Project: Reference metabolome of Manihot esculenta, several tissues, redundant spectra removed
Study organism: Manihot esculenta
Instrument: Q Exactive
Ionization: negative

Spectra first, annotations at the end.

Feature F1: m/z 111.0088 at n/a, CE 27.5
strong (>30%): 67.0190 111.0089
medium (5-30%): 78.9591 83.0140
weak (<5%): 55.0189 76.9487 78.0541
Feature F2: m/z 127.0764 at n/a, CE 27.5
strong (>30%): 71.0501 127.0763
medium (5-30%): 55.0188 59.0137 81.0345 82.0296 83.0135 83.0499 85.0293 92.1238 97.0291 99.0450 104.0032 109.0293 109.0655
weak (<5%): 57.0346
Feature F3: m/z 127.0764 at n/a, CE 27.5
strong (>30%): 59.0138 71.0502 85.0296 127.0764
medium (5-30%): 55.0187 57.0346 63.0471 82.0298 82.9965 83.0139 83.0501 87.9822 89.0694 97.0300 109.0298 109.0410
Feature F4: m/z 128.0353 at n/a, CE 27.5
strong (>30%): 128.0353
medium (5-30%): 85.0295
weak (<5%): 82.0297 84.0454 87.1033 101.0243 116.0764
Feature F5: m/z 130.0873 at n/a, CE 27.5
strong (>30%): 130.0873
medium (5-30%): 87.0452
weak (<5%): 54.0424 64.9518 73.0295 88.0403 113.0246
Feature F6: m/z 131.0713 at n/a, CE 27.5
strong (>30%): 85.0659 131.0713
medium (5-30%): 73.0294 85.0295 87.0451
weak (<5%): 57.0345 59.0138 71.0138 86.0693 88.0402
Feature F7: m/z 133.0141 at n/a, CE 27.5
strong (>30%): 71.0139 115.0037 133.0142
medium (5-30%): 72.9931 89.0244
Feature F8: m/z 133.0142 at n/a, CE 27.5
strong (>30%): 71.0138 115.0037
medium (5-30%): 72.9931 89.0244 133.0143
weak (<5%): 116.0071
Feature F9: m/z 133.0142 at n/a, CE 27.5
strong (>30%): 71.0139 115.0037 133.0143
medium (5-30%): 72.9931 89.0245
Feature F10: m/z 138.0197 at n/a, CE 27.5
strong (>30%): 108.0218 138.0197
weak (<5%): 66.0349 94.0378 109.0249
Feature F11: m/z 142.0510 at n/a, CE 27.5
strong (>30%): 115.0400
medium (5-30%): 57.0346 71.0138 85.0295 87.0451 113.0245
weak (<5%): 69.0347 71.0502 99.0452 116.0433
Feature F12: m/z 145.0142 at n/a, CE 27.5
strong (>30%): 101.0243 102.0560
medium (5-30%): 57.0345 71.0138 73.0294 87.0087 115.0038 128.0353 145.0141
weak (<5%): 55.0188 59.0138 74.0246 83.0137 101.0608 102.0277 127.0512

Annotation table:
F1 (111.0088): C5H3O3-; most likely C5H4O3 as [M-H]-. No structure assigned. Estimated probability 0.99.
Peak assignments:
55.0189 = C3H3O- (C2O2 lost)
67.0190 = C4H3O- (CO2 lost)
83.0140 = C4H3O2- (CO lost)
111.0089 = C5H3O3- (precursor)
Candidates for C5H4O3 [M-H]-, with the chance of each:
O=C1C=CC(=CO)O1 (in silico): 14%
3-hydroxy-2H-pyran-2-one, O=c1occcc1O: 8%
Citraconic anhydride, CC1=CC(=O)OC1=O: 5%
other: 73%
F2 (127.0764): C7H11O2-; most likely C7H12O2 as [M-H]-. No structure assigned.
Peak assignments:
55.0188 = C3H3O- (C4H8O lost)
57.0346 = C3H5O- (C4H6O lost)
59.0137 = C2H3O2- (C5H8 lost)
71.0501 = C4H7O- (C3H4O lost)
81.0345 = C5H5O- (C2H6O lost)
83.0135 = C4H3O2- (C3H8 lost)
83.0499 = C5H7O- (C2H4O lost)
85.0293 = C4H5O2- (C3H6 lost)
97.0291 = C5H5O2- (C2H6 lost)
99.0450 = C5H7O2- (C2H4 lost)
109.0655 = C7H9O- (H2O lost)
127.0763 = C7H11O2- (precursor)
Candidates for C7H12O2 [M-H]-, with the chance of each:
Butyl acrylate, C=CC(=O)OCCCC: 22%
heptane-3,5-dione, CCC(=O)CC(=O)CC: 11%
5-hydroxy-4-methylhex-1-en-3-one, C=CC(=O)C(C)C(C)O: 6%
2-methylhexano-6-lactone, CC1CCCCOC1=O: 4%
2-heptenoic acid, CCCCC=CC(=O)O: 3%
other: 54%
F3 (127.0764): C7H11O2-; most likely C7H12O2 as [M-H]-. No structure assigned.
Peak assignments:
55.0187 = C3H3O- (C4H8O lost)
57.0346 = C3H5O- (C4H6O lost)
59.0138 = C2H3O2- (C5H8 lost)
71.0502 = C4H7O- (C3H4O lost)
83.0139 = C4H3O2- (C3H8 lost)
83.0501 = C5H7O- (C2H4O lost)
85.0296 = C4H5O2- (C3H6 lost)
97.0300 = C5H5O2- (C2H6 lost)
127.0764 = C7H11O2- (precursor)
Candidates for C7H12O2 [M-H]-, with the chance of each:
Butyl acrylate, C=CC(=O)OCCCC: 22%
heptane-3,5-dione, CCC(=O)CC(=O)CC: 11%
5-hydroxy-4-methylhex-1-en-3-one, C=CC(=O)C(C)C(C)O: 6%
2-methylhexano-6-lactone, CC1CCCCOC1=O: 4%
2-heptenoic acid, CCCCC=CC(=O)O: 3%
other: 54%
F4 (128.0353): Composition C5H6NO3-; not identified further.
Peak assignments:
82.0297 = C4H4NO- (CH2O2 lost)
84.0454 = C4H6NO- (CO2 lost)
85.0295 = C4H5O2- (HNCO lost)
101.0243 = C4H5O3- (HCN lost)
128.0353 = C5H6NO3- (precursor)
F5 (130.0873): Composition C6H12NO2-; not identified further. Class: Carboxylic acids and derivatives.
Peak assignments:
73.0295 = C3H5O2- (C3H7N lost)
87.0452 = C4H7O2- (C2H5N lost)
88.0403 = C3H6NO2- (C3H6 lost)
130.0873 = C6H12NO2- (precursor)
F6 (131.0713): Composition C6H11O3-; not identified further.
Peak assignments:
71.0138 = C3H3O2- (C3H8O lost)
73.0294 = C3H5O2- (C3H6O lost)
85.0295 = C4H5O2- (C2H6O lost)
85.0659 = C5H9O- (CH2O2 lost)
87.0451 = C4H7O2- (C2H4O lost)
131.0713 = C6H11O3- (precursor)
F7 (133.0141): Malic acid, C4H6O5, [M-H]-, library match (level 2). SMILES O=C(O)CC(O)C(=O)O. Belongs to Organic acids and derivatives / Hydroxy acids and derivatives.
Peak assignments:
71.0139 = C3H3O2- (CH2O3 lost)
72.9931 = C2HO3- (C2H4O2 lost)
89.0244 = C3H5O3- (CO2 lost)
115.0037 = C4H3O4- (H2O lost)
133.0142 = C4H5O5- (precursor)
F8 (133.0142): Composition C4H5O5-; not identified further. Class: Hydroxy acids and derivatives. Estimated probability 1.00.
Peak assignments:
71.0138 = C3H3O2- (CH2O3 lost)
72.9931 = C2HO3- (C2H4O2 lost)
89.0244 = C3H5O3- (CO2 lost)
115.0037 = C4H3O4- (H2O lost)
133.0143 = C4H5O5- (precursor)
F9 (133.0142): Composition C4H5O5-; not identified further. Class: Hydroxy acids and derivatives. Estimated probability 1.00.
Peak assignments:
71.0139 = C3H3O2- (CH2O3 lost)
72.9931 = C2HO3- (C2H4O2 lost)
89.0245 = C3H5O3- (CO2 lost)
115.0037 = C4H3O4- (H2O lost)
133.0143 = C4H5O5- (precursor)
F10 (138.0197): Formula C6H5NO3 ([M-H]-), rings plus double bonds: 5. No structure assigned.
Peak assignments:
66.0349 = C4H4N- (C2O3 lost)
138.0197 = C6H4NO3- (precursor)
F11 (142.0510): C6H8NO3-; most likely C6H9NO3 as [M-H]-. No structure assigned. Class: Organooxygen compounds.
Peak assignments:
57.0346 = C3H5O- (C3H3NO2 lost)
71.0138 = C3H3O2- (C3H5NO lost)
85.0295 = C4H5O2- (C2H3NO lost)
87.0451 = C4H7O2- (C2HNO lost)
113.0245 = C5H5O3- (CH3N lost)
115.0400 = C5H7O3- (HCN lost)
Candidates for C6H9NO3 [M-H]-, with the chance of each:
2-hydroxy-5-(hydroxymethyl)oxolane-2-carbonitrile, N#CC1(O)CCC(CO)O1: 7%
2,5-dihydroxyoxane-2-carbonitrile, N#CC1(O)CCC(O)CO1: 6%
other: 87%
F12 (145.0142): C5H5O5-; most likely C5H6O5 as [M-H]-. No structure assigned. Estimated probability 0.99.
Peak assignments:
57.0345 = C3H5O- (C2O4 lost)
59.0138 = C2H3O2- (C3H2O3 lost)
71.0138 = C3H3O2- (C2H2O3 lost)
73.0294 = C3H5O2- (C2O3 lost)
83.0137 = C4H3O2- (CH2O3 lost)
87.0087 = C3H3O3- (C2H2O2 lost)
101.0243 = C4H5O3- (CO2 lost)
115.0038 = C4H3O4- (CH2O lost)
145.0141 = C5H5O5- (precursor)
Candidates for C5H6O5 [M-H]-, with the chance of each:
Alpha-ketoglutaric acid, O=C(O)CCC(=O)C(=O)O: 38%
2-(carboxymethyl)oxirane-2-carboxylic acid, O=C(O)CC1(C(=O)O)CO1: 6%
5-hydroxy-2,4-dioxopentanoic acid, O=C(CO)CC(=O)C(=O)O: 4%
oxetane-2,3-dicarboxylic acid, O=C(O)C1COC1C(=O)O: 4%
other: 48%
